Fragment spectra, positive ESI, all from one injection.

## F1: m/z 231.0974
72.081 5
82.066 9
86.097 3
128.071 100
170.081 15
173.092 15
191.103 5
The ion is C9H15N2O5+. Class: Carboxylic acids and derivatives. Confidence 0.99. RT = 92 s.
Annotated peaks: m/z 173.092 C7H13N2O3+ loss of C2H2O2 | m/z 170.081 C8H12NO3+ loss of CH3NO2 | m/z 128.071 C6H10NO2+ loss of C3H5NO3 | m/z 82.066 C5H8N+ loss of C4H7NO5 | m/z 72.081 C4H10N+ loss of C5H5NO5

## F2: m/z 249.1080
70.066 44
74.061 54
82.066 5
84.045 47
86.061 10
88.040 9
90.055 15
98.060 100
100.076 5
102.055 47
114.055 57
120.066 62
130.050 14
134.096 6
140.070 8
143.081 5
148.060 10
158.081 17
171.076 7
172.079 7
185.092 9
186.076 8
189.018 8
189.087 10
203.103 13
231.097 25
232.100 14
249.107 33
C9H17N2O6+; most likely C9H16N2O6 as [M+H]+. No structure assigned. Confidence 0.96. RT = 101 s.
Annotated peaks: m/z 249.107 precursor | m/z 231.097 C9H15N2O5+ loss of H2O | m/z 203.103 C8H15N2O4+ loss of CH2O2 | m/z 189.087 C7H13N2O4+ loss of C2H4O2 | m/z 186.076 C8H12NO4+ loss of CH5NO2 | m/z 185.092 C8H13N2O3+ loss of CH2O2 + H2O | m/z 171.076 C7H11N2O3+ loss of C2H6O3 | m/z 158.081 C7H12NO3+ loss of C2H5NO3 | m/z 148.060 C5H10NO4+ loss of C4H7NO2 | m/z 143.081 C6H11N2O2+ loss of C3H6O4 | m/z 140.070 C7H10NO2+ loss of C2H7NO4 | m/z 130.050 C5H8NO3+ loss of C4H9NO3 | m/z 120.066 C4H10NO3+ loss of C5H7NO3 | m/z 114.055 C5H8NO2+ loss of C4H9NO4 | m/z 102.055 C4H8NO2+ loss of C5H9NO4 | m/z 100.076 C5H10NO+ loss of C4H7NO5 | m/z 98.060 C5H8NO+ loss of C4H9NO5 | m/z 90.055 C3H8NO2+ loss of C6H9NO4 | m/z 88.040 C3H6NO2+ loss of C6H11NO4 | m/z 86.061 C4H8NO+ loss of C5H9NO5 | m/z 84.045 C4H6NO+ loss of C5H11NO5 | m/z 82.066 C5H8N+ loss of C4H9NO6 | m/z 74.061 C3H8NO+ loss of C6H9NO5 | m/z 70.066 C4H8N+ loss of C5H9NO6

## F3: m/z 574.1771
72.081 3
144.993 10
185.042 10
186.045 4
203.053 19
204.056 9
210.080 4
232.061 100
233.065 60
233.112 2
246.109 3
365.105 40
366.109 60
No confident match or formula. RT = 88 s

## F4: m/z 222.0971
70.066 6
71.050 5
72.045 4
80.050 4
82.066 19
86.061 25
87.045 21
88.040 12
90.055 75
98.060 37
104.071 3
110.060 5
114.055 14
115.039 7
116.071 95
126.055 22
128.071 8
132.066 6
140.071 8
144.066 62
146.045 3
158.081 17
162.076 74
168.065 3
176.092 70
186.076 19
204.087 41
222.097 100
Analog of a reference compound (O=C(O)CC(NCC(O)C(O)CO)C(=O)O); mass difference -15.9949, -O. That gives C8H15NO6 ([M+H]+). Treat the relationship as a lead only. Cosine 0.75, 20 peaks. RT = 97 s.
Annotated peaks: m/z 222.097 precursor | m/z 204.087 C8H14NO5+ loss of H2O | m/z 186.076 C8H12NO4+ loss of 2 H2O | m/z 176.092 C7H14NO4+ loss of CH2O2 | m/z 168.065 C8H10NO3+ loss of 3 H2O | m/z 162.076 C6H12NO4+ loss of C2H4O2 | m/z 158.081 C7H12NO3+ loss of CH2O2 + H2O | m/z 146.045 C5H8NO4+ loss of C3H8O2 | m/z 144.066 C6H10NO3+ loss of C2H6O3 | m/z 140.071 C7H10NO2+ loss of CH6O4 | m/z 132.066 C5H10NO3+ loss of C3H6O3 | m/z 126.055 C6H8NO2+ loss of C2H8O4 | m/z 116.071 C5H10NO2+ loss of C3H6O4 | m/z 114.055 C5H8NO2+ loss of C3H8O4 | m/z 104.071 C4H10NO2+ loss of C4H6O4 | m/z 98.060 C5H8NO+ loss of C3H8O5 | m/z 88.040 C3H6NO2+ loss of C5H10O4 | m/z 87.045 C4H7O2+ loss of C4H9NO4 | m/z 86.061 C4H8NO+ loss of C4H8O5 | m/z 80.050 C5H6N+ loss of C3H10O6 | m/z 72.045 C3H6NO+ loss of C5H10O5 | m/z 71.050 C4H7O+ loss of C4H9NO5

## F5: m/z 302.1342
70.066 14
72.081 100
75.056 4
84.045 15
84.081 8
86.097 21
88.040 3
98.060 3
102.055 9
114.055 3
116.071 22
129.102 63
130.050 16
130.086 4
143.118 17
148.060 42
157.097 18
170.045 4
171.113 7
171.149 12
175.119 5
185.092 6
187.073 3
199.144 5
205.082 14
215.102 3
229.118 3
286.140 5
C12H20N3O6+; most likely C12H19N3O6 as [M+H]+. No structure assigned. Confidence 0.95. RT = 106 s.
Annotated peaks: m/z 205.082 C7H13N2O5+ loss of C5H7NO | m/z 199.144 C10H19N2O2+ loss of C2HNO4 | m/z 185.092 C8H13N2O3+ loss of C4H7NO3 | m/z 171.149 C9H19N2O+ loss of C3HNO5 | m/z 171.113 C8H15N2O2+ loss of C4H5NO4 | m/z 170.045 C7H8NO4+ loss of C5H12N2O2 | m/z 157.097 C7H13N2O2+ loss of C5H7NO4 | m/z 148.060 C5H10NO4+ loss of C7H10N2O2 | m/z 143.118 C7H15N2O+ loss of C5H5NO5 | m/z 130.050 C5H8NO3+ loss of C7H12N2O3 | m/z 129.102 C6H13N2O+ loss of C6H7NO5 | m/z 116.071 C5H10NO2+ loss of C7H10N2O4 | m/z 102.055 C4H8NO2+ | m/z 86.097 C5H12N+ | m/z 84.081 C5H10N+ | m/z 84.045 C4H6NO+ | m/z 72.081 C4H10N+ | m/z 70.066 C4H8N+

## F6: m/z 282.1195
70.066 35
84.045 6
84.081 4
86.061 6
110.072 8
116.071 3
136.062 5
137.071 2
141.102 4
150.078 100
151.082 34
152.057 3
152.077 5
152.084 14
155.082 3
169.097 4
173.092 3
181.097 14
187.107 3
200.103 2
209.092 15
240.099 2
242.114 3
The ion is C11H16N5O4+. Confidence 0.98. RT = 99 s.
Annotated peaks: m/z 209.092 C10H13N2O3+ loss of CH3N3O | m/z 181.097 C9H13N2O2+ loss of C2H3N3O2 | m/z 169.097 C8H13N2O2+ loss of C3H3N3O2 | m/z 150.078 C6H8N5+ loss of C5H8O4 | m/z 136.062 C5H6N5+ loss of C6H10O4 | m/z 110.072 C5H8N3+ loss of C6H8N2O4 | m/z 86.061 C4H8NO+ loss of C7H8N4O3 | m/z 84.081 C5H10N+ loss of C6H6N4O4 | m/z 84.045 C4H6NO+ loss of C7H10N4O3 | m/z 70.066 C4H8N+

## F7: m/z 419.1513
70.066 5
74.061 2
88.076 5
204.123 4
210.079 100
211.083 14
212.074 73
The ion is C14H31N2O8S2+. Class: Oxazinanes. Confidence 0.97. RT = 96 s.
Annotated peaks: m/z 212.074 C10H14NO2S+ | m/z 210.079 C7H16NO4S+ | m/z 88.076 C4H10NO+ | m/z 70.066 C4H8N+

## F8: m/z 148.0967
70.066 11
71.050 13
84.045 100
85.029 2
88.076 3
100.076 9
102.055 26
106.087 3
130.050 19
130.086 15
The ion is C6H14NO3+. Confidence 1.00. RT = 84 s.
Annotated peaks: m/z 130.086 C6H12NO2+ loss of H2O | m/z 102.055 C4H8NO2+ loss of C2H6O | m/z 100.076 C5H10NO+ loss of CH4O2 | m/z 84.045 C4H6NO+ loss of C2H8O2 | m/z 71.050 C4H7O+ loss of C2H7NO2 | m/z 70.066 C4H8N+ loss of C2H6O3

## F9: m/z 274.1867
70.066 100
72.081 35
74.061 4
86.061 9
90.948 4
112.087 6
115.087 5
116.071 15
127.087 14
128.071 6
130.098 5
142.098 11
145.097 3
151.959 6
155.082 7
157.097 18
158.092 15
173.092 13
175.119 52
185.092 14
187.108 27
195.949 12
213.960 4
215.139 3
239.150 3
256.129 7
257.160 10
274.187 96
C11H24N5O3+; most likely C11H23N5O3 as [M+H]+. No structure assigned. Confidence 0.91. RT = 89 s.
Annotated peaks: m/z 274.187 precursor | m/z 257.160 C11H21N4O3+ loss of NH3 | m/z 187.108 C8H15N2O3+ loss of C3H9N3 | m/z 185.092 C8H13N2O3+ loss of C3H11N3 | m/z 175.119 C6H15N4O2+ loss of C5H9NO | m/z 173.092 C7H13N2O3+ loss of C4H11N3 | m/z 158.092 C6H12N3O2+ loss of C5H12N2O | m/z 157.097 C7H13N2O2+ loss of C4H11N3O | m/z 155.082 C7H11N2O2+ loss of C4H13N3O | m/z 142.098 C6H12N3O+ loss of C5H12N2O2 | m/z 130.098 C5H12N3O+ loss of C6H12N2O2 | m/z 128.071 C6H10NO2+ loss of C5H14N4O | m/z 127.087 C6H11N2O+ loss of C5H13N3O2 | m/z 116.071 C5H10NO2+ loss of C6H14N4O | m/z 115.087 C5H11N2O+ loss of C6H13N3O2 | m/z 112.087 C5H10N3+ loss of C6H14N2O3 | m/z 86.061 C4H8NO+ loss of C7H16N4O2 | m/z 74.061 C3H8NO+ | m/z 72.081 C4H10N+ | m/z 70.066 C4H8N+

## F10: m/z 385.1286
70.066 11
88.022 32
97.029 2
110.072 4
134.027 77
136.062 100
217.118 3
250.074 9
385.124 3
[M+H]+, C14H20N6O5S, Nc1ncnc2c1ncn2C1OC(CSCCC(N)C(=O)O)C(O)C1O, S-adenosylhomocysteine [level 2]. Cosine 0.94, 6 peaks. RT = 109 s.
Annotated peaks: m/z 250.074 C9H16NO5S+ (*C1OC(CSCCC(N)C(=O)O)C(O)C1O) | m/z 136.062 C5H6N5+ protonated adenine | m/z 134.027 C4H8NO2S+ (*SCCC(N)C(=O)O) | m/z 97.029 C5H5O2+ | m/z 88.022 C3H6NS+

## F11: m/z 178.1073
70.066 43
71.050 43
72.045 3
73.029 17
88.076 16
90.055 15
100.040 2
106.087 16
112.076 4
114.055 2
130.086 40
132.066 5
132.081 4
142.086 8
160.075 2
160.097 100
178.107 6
C7H16NO4+; most likely C7H15NO4 as [M+H]+. No structure assigned. Confidence 0.94. RT = 104 s.
Annotated peaks: m/z 178.107 precursor | m/z 160.097 C7H14NO3+ loss of H2O | m/z 142.086 C7H12NO2+ loss of 2 H2O | m/z 132.066 C5H10NO3+ loss of C2H6O | m/z 130.086 C6H12NO2+ loss of CH4O2 | m/z 106.087 C4H12NO2+ loss of C3H4O2 | m/z 90.055 C3H8NO2+ loss of C4H8O2 | m/z 88.076 C4H10NO+ loss of C3H6O3 | m/z 73.029 C3H5O2+ loss of C4H11NO2 | m/z 71.050 C4H7O+ loss of C3H9NO3 | m/z 70.066 C4H8N+ loss of C3H8O4

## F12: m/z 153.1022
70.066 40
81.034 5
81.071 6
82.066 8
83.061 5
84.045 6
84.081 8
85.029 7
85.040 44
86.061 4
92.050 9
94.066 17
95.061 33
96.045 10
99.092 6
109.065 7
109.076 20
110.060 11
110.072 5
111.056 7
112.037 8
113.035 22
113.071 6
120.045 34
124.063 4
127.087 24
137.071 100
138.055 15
The ion is C8H13N2O+. Confidence 0.99. RT = 98 s.
Annotated peaks: m/z 137.071 C7H9N2O+ loss of CH4 | m/z 127.087 C6H11N2O+ loss of C2H2 | m/z 113.071 C5H9N2O+ loss of C3H4 | m/z 111.056 C5H7N2O+ loss of C3H6 | m/z 110.060 C6H8NO+ loss of C2H5N | m/z 109.076 C6H9N2+ loss of C2H4O | m/z 109.065 C7H9O+ loss of CH4N2 | m/z 99.092 C5H11N2+ loss of C3H2O | m/z 96.045 C5H6NO+ loss of C3H7N | m/z 95.061 C5H7N2+ loss of C3H6O | m/z 94.066 C6H8N+ loss of C2H5NO | m/z 92.050 C6H6N+ loss of C2H7NO | m/z 86.061 C4H8NO+ loss of C4H5N | m/z 85.040 C3H5N2O+ loss of C5H8 | m/z 84.081 C5H10N+ loss of C3H3NO | m/z 84.045 C4H6NO+ loss of C4H7N | m/z 83.061 C4H7N2+ loss of C4H6O | m/z 82.066 C5H8N+ loss of C3H5NO | m/z 81.071 C6H9+ loss of C2H4N2O | m/z 81.034 C5H5O+ loss of C3H8N2 | m/z 70.066 C4H8N+ loss of C4H5NO

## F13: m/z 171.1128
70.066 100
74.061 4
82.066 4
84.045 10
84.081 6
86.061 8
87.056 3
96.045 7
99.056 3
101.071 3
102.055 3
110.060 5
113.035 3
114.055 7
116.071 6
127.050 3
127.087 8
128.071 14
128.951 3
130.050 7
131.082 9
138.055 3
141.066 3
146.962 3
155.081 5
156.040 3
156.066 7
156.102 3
The ion is C8H15N2O2+. Confidence 0.98. RT = 90 s.
Annotated peaks: m/z 155.081 C7H11N2O2+ loss of CH4 | m/z 131.082 C5H11N2O2+ loss of C3H4 | m/z 128.071 C6H10NO2+ loss of C2H5N | m/z 127.087 C6H11N2O+ loss of C2H4O | m/z 116.071 C5H10NO2+ loss of C3H5N | m/z 114.055 C5H8NO2+ loss of C3H7N | m/z 110.060 C6H8NO+ loss of C2H7NO | m/z 96.045 C5H6NO+ loss of C3H9NO | m/z 86.061 C4H8NO+ loss of C4H7NO | m/z 84.081 C5H10N+ loss of C3H5NO2 | m/z 84.045 C4H6NO+ loss of C4H9NO | m/z 74.061 C3H8NO+ loss of C5H7NO | m/z 70.066 C4H8N+ loss of C4H7NO2

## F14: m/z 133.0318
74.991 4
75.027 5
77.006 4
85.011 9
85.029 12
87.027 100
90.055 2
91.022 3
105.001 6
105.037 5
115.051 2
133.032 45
The ion is C5H9O2S+. Confidence 1.00. RT = 84 s.
Annotated peaks: m/z 133.032 precursor | m/z 105.037 C4H9OS+ loss of CO | m/z 105.001 C3H5O2S+ loss of C2H4 | m/z 87.027 C4H7S+ loss of CH2O2 | m/z 85.029 C4H5O2+ loss of CH4S | m/z 85.011 C4H5S+ loss of CH4O2 | m/z 75.027 C3H7S+ loss of C2H2O2

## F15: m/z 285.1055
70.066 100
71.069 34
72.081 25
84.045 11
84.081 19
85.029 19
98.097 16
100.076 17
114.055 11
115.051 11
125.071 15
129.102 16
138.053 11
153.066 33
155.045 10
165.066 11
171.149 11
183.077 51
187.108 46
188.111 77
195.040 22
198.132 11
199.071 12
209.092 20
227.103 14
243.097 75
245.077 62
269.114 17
The ion is C10H18N2NaO6+. This ion alone may not settle the call. Confidence 0.93. RT = 112 s.
Annotated peaks: m/z 243.097 C10H15N2O5+ loss of H3NaO | m/z 227.103 C10H15N2O4+ loss of H3NaO2 | m/z 209.092 C10H13N2O3+ loss of H5NaO3 | m/z 199.071 C8H11N2O4+ loss of C2H7NaO2 | m/z 187.108 C8H15N2O3+ loss of C2H3NaO3 | m/z 183.077 C8H11N2O3+ loss of C2H7NaO3 | m/z 165.066 C8H9N2O2+ loss of C2H9NaO4 | m/z 155.045 C6H7N2O3+ loss of C4H11NaO3 | m/z 153.066 C7H9N2O2+ loss of C3H9NaO4 | m/z 138.053 C5H9NNaO2+ loss of C5H9NO4 | m/z 129.102 C6H13N2O+ loss of C4H5NaO5 | m/z 125.071 C6H9N2O+ loss of C4H9NaO5 | m/z 115.051 C4H7N2O2+ loss of C6H11NaO4 | m/z 114.055 C5H8NO2+ loss of C5H10NNaO4 | m/z 100.076 C5H10NO+ loss of C5H8NNaO5 | m/z 98.097 C6H12N+ loss of C4H6NNaO6 | m/z 85.029 C4H5O2+ | m/z 84.081 C5H10N+ | m/z 84.045 C4H6NO+ | m/z 72.081 C4H10N+ | m/z 70.066 C4H8N+

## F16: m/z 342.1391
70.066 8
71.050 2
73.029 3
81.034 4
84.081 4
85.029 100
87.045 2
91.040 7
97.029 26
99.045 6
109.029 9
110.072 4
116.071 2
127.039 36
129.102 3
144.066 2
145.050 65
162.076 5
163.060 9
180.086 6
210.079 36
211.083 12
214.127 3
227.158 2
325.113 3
C12H24NO10+; most likely C12H20O10 as [M+NH4]+. No structure assigned. Confidence 0.98. RT = 100 s.
Annotated peaks: m/z 180.086 C6H14NO5+ loss of C6H10O5 | m/z 163.060 C6H11O5+ loss of C6H13NO5 | m/z 162.076 C6H12NO4+ loss of C6H12O6 | m/z 145.050 C6H9O4+ loss of C6H15NO6 | m/z 127.039 C6H7O3+ | m/z 109.029 C6H5O2+ | m/z 99.045 C5H7O2+ | m/z 97.029 C5H5O2+ | m/z 91.040 C3H7O3+ | m/z 85.029 C4H5O2+
Candidates for C12H20O10 [M+NH4]+, with the chance of each: 0.05 OCC1OC(OC2(CO)OC3COC2C3O)C(O)C(O)C1O | 0.05 OCC1OC(OC2C3COC(O3)C(O)C2O)C(O)C(O)C1O | 0.04 OCC1OC2OC3C(OC(CO)C(O)C3O)OC2C(O)C1O | 0.86 something else

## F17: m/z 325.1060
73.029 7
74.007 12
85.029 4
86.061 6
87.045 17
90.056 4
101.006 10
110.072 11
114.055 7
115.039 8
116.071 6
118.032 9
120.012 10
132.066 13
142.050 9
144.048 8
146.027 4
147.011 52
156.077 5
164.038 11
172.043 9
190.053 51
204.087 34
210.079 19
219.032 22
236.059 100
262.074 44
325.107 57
C11H21N2O7S+; most likely C11H20N2O7S as [M+H]+. No structure assigned. Class: Carboxylic acids and derivatives. Confidence 0.94. RT = 114 s.
Annotated peaks: m/z 325.107 precursor | m/z 262.074 C10H16NO5S+ loss of CH5NO2 | m/z 236.059 C8H14NO5S+ loss of C3H7NO2 | m/z 219.032 C8H11O5S+ loss of C3H10N2O2 | m/z 210.079 C7H16NO4S+ loss of C4H5NO3 | m/z 204.087 C8H14NO5+ loss of C3H7NO2S | m/z 190.053 C7H12NO3S+ loss of C4H9NO4 | m/z 172.043 C7H10NO2S+ loss of C4H11NO5 | m/z 164.038 C5H10NO3S+ loss of C6H11NO4 | m/z 147.011 C5H7O3S+ loss of C6H14N2O4 | m/z 146.027 C5H8NO2S+ loss of C6H13NO5 | m/z 144.048 C6H10NOS+ loss of C5H11NO6 | m/z 142.050 C6H8NO3+ loss of C5H13NO4S | m/z 132.066 C5H10NO3+ loss of C6H11NO4S | m/z 120.012 C3H6NO2S+ | m/z 118.032 C4H8NOS+ | m/z 116.071 C5H10NO2+ | m/z 115.039 C5H7O3+ | m/z 114.055 C5H8NO2+ | m/z 101.006 C4H5OS+ | m/z 87.045 C4H7O2+ | m/z 86.061 C4H8NO+ | m/z 74.007 C2H4NS+ | m/z 73.029 C3H5O2+

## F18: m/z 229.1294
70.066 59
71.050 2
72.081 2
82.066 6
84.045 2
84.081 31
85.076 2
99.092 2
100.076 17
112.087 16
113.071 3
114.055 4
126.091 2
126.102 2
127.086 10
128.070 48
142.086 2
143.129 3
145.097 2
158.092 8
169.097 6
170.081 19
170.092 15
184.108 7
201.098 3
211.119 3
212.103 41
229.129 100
C9H17N4O3+; most likely C9H16N4O3 as [M+H]+. No structure assigned. Confidence 0.77. RT = 103 s.
Annotated peaks: m/z 229.129 precursor | m/z 212.103 C9H14N3O3+ loss of NH3 | m/z 211.119 C9H15N4O2+ loss of H2O | m/z 201.098 C7H13N4O3+ loss of C2H4 | m/z 184.108 C8H14N3O2+ loss of CH3NO | m/z 170.092 C7H12N3O2+ loss of C2H5NO | m/z 170.081 C8H12NO3+ loss of CH5N3 | m/z 169.097 C8H13N2O2+ loss of CH4N2O | m/z 158.092 C6H12N3O2+ loss of C3H5NO | m/z 143.129 C6H15N4+ loss of C3H2O3 | m/z 128.070 C6H10NO2+ loss of C3H7N3O | m/z 127.086 C6H11N2O+ loss of C3H6N2O2 | m/z 114.055 C5H8NO2+ loss of C4H9N3O | m/z 113.071 C5H9N2O+ loss of C4H8N2O2 | m/z 112.087 C5H10N3+ loss of C4H7NO3 | m/z 100.076 C5H10NO+ loss of C4H7N3O2 | m/z 84.081 C5H10N+ loss of C4H7N3O3 | m/z 82.066 C5H8N+ loss of C4H9N3O3 | m/z 70.066 C4H8N+ loss of C5H9N3O3

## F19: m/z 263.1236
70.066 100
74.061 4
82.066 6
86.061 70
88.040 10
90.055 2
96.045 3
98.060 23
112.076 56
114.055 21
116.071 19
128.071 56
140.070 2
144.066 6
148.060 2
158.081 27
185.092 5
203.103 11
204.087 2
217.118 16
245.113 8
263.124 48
C10H19N2O6+; most likely C10H18N2O6 as [M+H]+. No structure assigned. Class: Carboxylic acids and derivatives. Confidence 0.99. RT = 111 s.
Annotated peaks: m/z 263.124 precursor | m/z 245.113 C10H17N2O5+ loss of H2O | m/z 217.118 C9H17N2O4+ loss of CH2O2 | m/z 203.103 C8H15N2O4+ loss of C2H4O2 | m/z 185.092 C8H13N2O3+ loss of C2H6O3 | m/z 158.081 C7H12NO3+ loss of C3H7NO3 | m/z 144.066 C6H10NO3+ loss of C4H9NO3 | m/z 128.071 C6H10NO2+ loss of C4H9NO4 | m/z 116.071 C5H10NO2+ loss of C5H9NO4 | m/z 114.055 C5H8NO2+ loss of C5H11NO4 | m/z 112.076 C6H10NO+ loss of C4H9NO5 | m/z 98.060 C5H8NO+ loss of C5H11NO5 | m/z 88.040 C3H6NO2+ loss of C7H13NO4 | m/z 86.061 C4H8NO+ loss of C6H11NO5 | m/z 82.066 C5H8N+ loss of C5H11NO6 | m/z 74.061 C3H8NO+ loss of C7H11NO5 | m/z 70.066 C4H8N+ loss of C6H11NO6

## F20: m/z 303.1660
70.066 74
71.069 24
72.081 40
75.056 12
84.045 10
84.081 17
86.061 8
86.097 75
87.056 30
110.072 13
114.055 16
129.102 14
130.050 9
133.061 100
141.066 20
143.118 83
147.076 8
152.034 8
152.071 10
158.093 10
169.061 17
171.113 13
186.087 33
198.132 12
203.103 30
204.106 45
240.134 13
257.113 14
C12H23N4O5+; most likely C12H22N4O5 as [M+H]+. No structure assigned. Confidence 0.99. RT = 116 s.
Annotated peaks: m/z 257.113 C11H17N2O5+ loss of CH6N2 | m/z 240.134 C11H18N3O3+ loss of CH5NO2 | m/z 203.103 C8H15N2O4+ loss of C4H8N2O | m/z 186.087 C7H12N3O3+ loss of C5H11NO2 | m/z 171.113 C8H15N2O2+ loss of C4H8N2O3 | m/z 169.061 C7H9N2O3+ loss of C5H14N2O2 | m/z 158.093 C6H12N3O2+ loss of C6H11NO3 | m/z 152.071 C8H10NO2+ loss of C4H13N3O3 | m/z 152.034 C7H6NO3+ loss of C5H17N3O2 | m/z 147.076 C5H11N2O3+ loss of C7H12N2O2 | m/z 143.118 C7H15N2O+ loss of C5H8N2O4 | m/z 141.066 C6H9N2O2+ loss of C6H14N2O3 | m/z 133.061 C4H9N2O3+ loss of C8H14N2O2 | m/z 130.050 C5H8NO3+ loss of C7H15N3O2 | m/z 129.102 C6H13N2O+ loss of C6H10N2O4 | m/z 114.055 C5H8NO2+ loss of C7H15N3O3 | m/z 110.072 C5H8N3+ loss of C7H15NO5 | m/z 87.056 C3H7N2O+ | m/z 86.097 C5H12N+ | m/z 86.061 C4H8NO+ | m/z 84.081 C5H10N+ | m/z 84.045 C4H6NO+ | m/z 75.056 C2H7N2O+ | m/z 72.081 C4H10N+ | m/z 70.066 C4H8N+

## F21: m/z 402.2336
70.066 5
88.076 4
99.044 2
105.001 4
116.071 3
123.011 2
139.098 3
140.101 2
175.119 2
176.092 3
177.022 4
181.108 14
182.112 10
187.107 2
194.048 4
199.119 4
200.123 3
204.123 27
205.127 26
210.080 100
Not annotated. RT = 93 s

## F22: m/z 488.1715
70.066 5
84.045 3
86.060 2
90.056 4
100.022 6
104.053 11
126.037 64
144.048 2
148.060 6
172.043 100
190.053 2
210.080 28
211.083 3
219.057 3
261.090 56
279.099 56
Unassigned. RT = 86 s

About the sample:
Source: Streptomyces clavuligerus
MS platform: Q Exactive
Genotype: nocE overexpression
Extract: methanol
Study: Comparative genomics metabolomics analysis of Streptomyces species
